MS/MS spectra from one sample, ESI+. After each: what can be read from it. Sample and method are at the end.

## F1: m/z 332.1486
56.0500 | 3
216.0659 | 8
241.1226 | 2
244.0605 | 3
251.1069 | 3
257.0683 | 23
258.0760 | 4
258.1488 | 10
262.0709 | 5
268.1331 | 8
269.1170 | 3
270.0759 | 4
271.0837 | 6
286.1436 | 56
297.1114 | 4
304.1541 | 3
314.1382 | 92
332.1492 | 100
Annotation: Peaks explained: 314.1382 C18H20NO4+, 286.1436 C17H20NO3+. C18H22NO5+; most likely C18H21NO5 as [M+H]+. No structure assigned. (p = 0.91). Eluted at 2.6 min.

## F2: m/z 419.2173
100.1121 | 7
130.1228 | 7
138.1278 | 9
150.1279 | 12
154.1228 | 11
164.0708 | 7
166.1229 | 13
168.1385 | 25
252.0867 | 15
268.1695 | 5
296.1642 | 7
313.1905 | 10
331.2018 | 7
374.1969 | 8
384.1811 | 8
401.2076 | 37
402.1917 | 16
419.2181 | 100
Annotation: Main product ions: 402.1917 C22H28NO6+, 401.2076 C22H29N2O5+, 252.0867 C12H14NO5+, 166.1229 C10H16NO+, 154.1228 C9H16NO+, 150.1279 C10H16N+. Ion formula C22H31N2O6+; adduct and structure open. (p = 0.95). Eluted at 2.6 min.

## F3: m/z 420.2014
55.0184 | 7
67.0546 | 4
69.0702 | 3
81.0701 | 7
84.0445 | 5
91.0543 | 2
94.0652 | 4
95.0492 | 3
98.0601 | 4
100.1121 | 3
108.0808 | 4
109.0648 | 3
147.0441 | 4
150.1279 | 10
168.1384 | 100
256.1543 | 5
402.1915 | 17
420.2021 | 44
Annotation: Assigned ions: 402.1915 C22H28NO6+, 150.1279 C10H16N+, 55.0184 C3H3O+. Ion formula C22H30NO7+; adduct and structure open. (p = 0.98). Eluted at 2.6 min.

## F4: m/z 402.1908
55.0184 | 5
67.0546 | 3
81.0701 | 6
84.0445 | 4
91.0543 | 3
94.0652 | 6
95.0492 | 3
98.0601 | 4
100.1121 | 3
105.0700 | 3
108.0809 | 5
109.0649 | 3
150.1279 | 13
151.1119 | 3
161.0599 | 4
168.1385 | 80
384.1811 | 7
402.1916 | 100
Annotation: Main product ions: 384.1811 C22H26NO5+, 150.1279 C10H16N+, 94.0652 C6H8N+, 81.0701 C6H9+. Tentative composition C22H28NO6+. (p = 0.84) Co-elutes with F3, which gives this ion as a fragment: possibly formed in the source. Eluted at 2.7 min.

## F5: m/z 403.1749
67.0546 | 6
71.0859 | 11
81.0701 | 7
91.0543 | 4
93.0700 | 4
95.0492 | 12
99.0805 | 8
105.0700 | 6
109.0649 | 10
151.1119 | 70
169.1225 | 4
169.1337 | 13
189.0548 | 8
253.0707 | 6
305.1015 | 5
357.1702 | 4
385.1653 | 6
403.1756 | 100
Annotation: Fragment formulas: 151.1119 C10H15O+, 109.0649 C7H9O+, 95.0492 C6H7O+, 71.0859 C5H11+. Ion formula C22H27O7+; adduct and structure open. (p = 0.99). Eluted at 2.7 min.

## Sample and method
Sample origin: Methylobacter tundripaludum
MS platform: Q-Exactive
Preparation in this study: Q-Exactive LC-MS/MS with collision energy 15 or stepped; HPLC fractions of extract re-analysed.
Study design: Non-targeted MS/MS screening of natural products from the methanotroph Methylobacter tundripaludum. Wild type, a knockout mutant and 15N-labelled cultures were analysed, along with chromatographic fractions for structure elucidation.
Title: Methylobacter Natural Product Discovery
Keywords: Natural Products, Mass spectrometry, MS/MS, Discovery
